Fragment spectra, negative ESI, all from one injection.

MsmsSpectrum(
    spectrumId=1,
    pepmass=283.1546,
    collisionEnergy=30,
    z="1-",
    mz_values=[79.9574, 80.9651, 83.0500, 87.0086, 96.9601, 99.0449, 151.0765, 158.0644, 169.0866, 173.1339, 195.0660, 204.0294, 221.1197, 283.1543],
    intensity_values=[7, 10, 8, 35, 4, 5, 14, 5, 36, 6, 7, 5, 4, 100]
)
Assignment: The ion is C15H23O5-. (p = 0.97). It comes off at 214 s.
Peak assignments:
  83.0500: C5H7O-
  87.0086: C3H3O3-
  99.0449: C5H7O2-
  151.0765: C9H11O2-
  169.0866: C9H13O3-
  173.1339: C13H17-
  195.0660: C10H11O4- loss of C5H12O
  283.1543: C15H23O5- precursor

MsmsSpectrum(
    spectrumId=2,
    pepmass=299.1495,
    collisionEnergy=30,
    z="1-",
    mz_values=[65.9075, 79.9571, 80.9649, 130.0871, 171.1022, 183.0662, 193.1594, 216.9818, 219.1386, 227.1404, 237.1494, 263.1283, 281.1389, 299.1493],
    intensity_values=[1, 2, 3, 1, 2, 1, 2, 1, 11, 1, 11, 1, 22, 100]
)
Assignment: C15H23O6-; most likely C15H24O6 as [M-H]-. No structure assigned. (p = 0.96). It comes off at 215 s.
Peak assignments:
  171.1022: C9H15O3-
  183.0662: C9H11O4-
  193.1594: C13H21O-
  219.1386: C14H19O2- loss of CH4O4
  237.1494: C14H21O3- loss of CH2O3
  263.1283: C15H19O4- loss of 2 H2O
  281.1389: C15H21O5- loss of H2O
  299.1493: C15H23O6- precursor
Candidates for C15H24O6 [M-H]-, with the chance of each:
  3-[3,5-bis(2-carboxyethyl)cyclohexyl]propanoic acid, O=C(O)CCC1CC(CCC(=O)O)CC(CCC(=O)O)C1 0.07
  CC(O)C1CC(=O)C(CCCCCCC(=O)O)C1C(=O)O 0.04
  not listed 0.89

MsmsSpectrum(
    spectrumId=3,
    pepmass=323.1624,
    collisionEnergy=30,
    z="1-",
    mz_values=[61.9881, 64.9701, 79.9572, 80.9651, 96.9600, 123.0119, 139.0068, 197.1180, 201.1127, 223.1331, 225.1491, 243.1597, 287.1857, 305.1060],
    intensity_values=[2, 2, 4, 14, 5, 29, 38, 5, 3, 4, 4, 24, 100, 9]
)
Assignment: C15H28ClO5-; most likely C15H28O5 as [M+Cl]-. No structure assigned. This ion alone may not settle the call. (p = 0.92). It comes off at 215 s.
Peak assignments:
  243.1597: C13H23O4- loss of C2H5ClO
  287.1857: C15H27O5- loss of HCl

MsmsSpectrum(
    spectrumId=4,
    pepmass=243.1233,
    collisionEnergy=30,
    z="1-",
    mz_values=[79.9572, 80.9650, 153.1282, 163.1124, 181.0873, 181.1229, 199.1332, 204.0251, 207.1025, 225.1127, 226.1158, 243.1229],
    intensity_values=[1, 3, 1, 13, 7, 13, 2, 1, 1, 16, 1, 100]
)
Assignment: The ion is C12H19O5-. (p = 1.00). It comes off at 216 s.
Peak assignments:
  153.1282: C10H17O- loss of C2H2O4
  163.1124: C11H15O- loss of CH4O4
  181.0873: C10H13O3- loss of C2H6O2
  181.1229: C11H17O2- loss of CH2O3
  199.1332: C11H19O3- loss of CO2
  225.1127: C12H17O4- loss of H2O
  243.1229: C12H19O5- precursor

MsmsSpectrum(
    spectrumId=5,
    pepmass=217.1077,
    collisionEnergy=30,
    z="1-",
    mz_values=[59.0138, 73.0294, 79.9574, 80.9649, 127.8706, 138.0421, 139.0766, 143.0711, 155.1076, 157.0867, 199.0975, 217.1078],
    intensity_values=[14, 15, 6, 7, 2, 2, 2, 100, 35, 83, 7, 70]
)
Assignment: The ion is C10H17O5-. (p = 1.00). It comes off at 217 s.
Peak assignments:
  59.0138: C2H3O2-
  73.0294: C3H5O2-
  143.0711: C7H11O3- loss of C3H6O2
  155.1076: C9H15O2- loss of CH2O3
  157.0867: C8H13O3- loss of C2H4O2
  199.0975: C10H15O4- loss of H2O
  217.1078: C10H17O5- precursor

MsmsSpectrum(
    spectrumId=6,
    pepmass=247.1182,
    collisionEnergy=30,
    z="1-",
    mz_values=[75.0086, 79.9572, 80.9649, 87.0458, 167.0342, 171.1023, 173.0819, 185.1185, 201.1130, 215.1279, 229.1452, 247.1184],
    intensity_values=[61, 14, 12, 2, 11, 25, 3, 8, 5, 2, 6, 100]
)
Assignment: The ion is C11H19O6-. Likely class: Hydroxy acids and derivatives. (p = 1.00). It comes off at 217 s.
Peak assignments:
  75.0086: C2H3O3-
  167.0342: C8H7O4- loss of C3H12O2
  171.1023: C9H15O3- loss of C2H4O3
  173.0819: C8H13O4- loss of C3H6O2
  185.1185: C10H17O3- loss of CH2O3
  201.1130: C10H17O4- loss of CH2O2
  247.1184: C11H19O6- precursor

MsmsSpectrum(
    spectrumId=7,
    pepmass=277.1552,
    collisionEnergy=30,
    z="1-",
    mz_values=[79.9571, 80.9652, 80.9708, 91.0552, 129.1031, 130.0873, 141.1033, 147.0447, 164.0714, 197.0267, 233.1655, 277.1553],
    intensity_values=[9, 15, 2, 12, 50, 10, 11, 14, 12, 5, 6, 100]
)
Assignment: The ion is C15H21N2O3-. Likely class: Carboxylic acids and derivatives. (p = 1.00). It comes off at 217 s.
Peak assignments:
  91.0552: C7H7-
  129.1031: C6H13N2O-
  130.0873: C6H12NO2-
  141.1033: C7H13N2O-
  147.0447: C9H7O2-
  164.0714: C9H10NO2-
  233.1655: C14H21N2O- loss of CO2
  277.1553: C15H21N2O3- precursor

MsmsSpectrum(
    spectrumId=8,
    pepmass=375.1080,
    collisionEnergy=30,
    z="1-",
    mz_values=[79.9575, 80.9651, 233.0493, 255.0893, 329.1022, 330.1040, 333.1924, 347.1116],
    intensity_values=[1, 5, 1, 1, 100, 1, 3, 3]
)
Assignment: The ion is C19H19O8-. (p = 0.96). It comes off at 217 s.
Peak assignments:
  329.1022: C18H17O6- loss of CH2O2

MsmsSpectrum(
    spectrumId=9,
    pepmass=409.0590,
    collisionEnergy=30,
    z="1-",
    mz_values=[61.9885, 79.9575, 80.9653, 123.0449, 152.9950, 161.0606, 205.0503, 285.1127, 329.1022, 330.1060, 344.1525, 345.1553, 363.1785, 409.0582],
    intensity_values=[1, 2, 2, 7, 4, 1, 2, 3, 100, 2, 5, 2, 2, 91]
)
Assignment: C18H17O9S-; most likely C18H18O9S as [M-H]-. No structure assigned. (p = 0.98). It comes off at 218 s.
Peak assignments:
  123.0449: C7H7O2-
  329.1022: C18H17O6- loss of SO3
  409.0582: C18H17O9S- precursor

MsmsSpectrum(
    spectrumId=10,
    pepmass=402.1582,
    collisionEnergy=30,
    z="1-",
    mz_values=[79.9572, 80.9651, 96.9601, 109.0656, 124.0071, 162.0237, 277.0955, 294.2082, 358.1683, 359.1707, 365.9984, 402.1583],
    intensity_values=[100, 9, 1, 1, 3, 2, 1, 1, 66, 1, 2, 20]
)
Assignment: Formula only (level 4): C18H29NO7S, [M-H]-. It comes off at 219 s.
Peak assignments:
  80.9651: HO3S-
  358.1683: C17H28NO5S- loss of CO2
  402.1583: C18H28NO7S- precursor

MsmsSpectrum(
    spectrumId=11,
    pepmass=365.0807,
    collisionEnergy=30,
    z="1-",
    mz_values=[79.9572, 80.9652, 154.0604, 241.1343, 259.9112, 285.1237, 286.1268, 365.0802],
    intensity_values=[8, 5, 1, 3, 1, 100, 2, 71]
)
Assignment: C16H17N2O6S-; most likely C16H18N2O6S as [M-H]-. No structure assigned. (p = 0.96). It comes off at 220 s.
Peak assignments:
  80.9652: HO3S-
  285.1237: C16H17N2O3- loss of SO3
  365.0802: C16H17N2O6S- precursor

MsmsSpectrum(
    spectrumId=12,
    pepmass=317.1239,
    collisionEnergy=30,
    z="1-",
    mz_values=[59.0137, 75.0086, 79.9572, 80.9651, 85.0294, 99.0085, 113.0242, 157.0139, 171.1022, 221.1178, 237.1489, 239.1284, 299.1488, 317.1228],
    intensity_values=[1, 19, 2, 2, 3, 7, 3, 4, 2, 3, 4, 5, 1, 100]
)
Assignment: C14H21O8-; most likely C14H22O8 as [M-H]-. No structure assigned. (p = 0.97). It comes off at 220 s.
Peak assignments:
  59.0137: C2H3O2-
  75.0086: C2H3O3-
  85.0294: C4H5O2-
  99.0085: C4H3O3-
  113.0242: C5H5O3-
  157.0139: C6H5O5-
  171.1022: C9H15O3-
  221.1178: C13H17O3- loss of CH4O5
  239.1284: C13H19O4- loss of CH2O4
  317.1228: C14H21O8- precursor

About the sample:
Sample origin: Mus musculus
MS platform: Thermo Orbitrap Exploris 120
Run details: extract: 80% methanol-water; time: 8 weeks; dose: 12 mg/kg; treatment: sodium fluoride (gavage); material: ileal contents; strain: C57BL/6J
Title: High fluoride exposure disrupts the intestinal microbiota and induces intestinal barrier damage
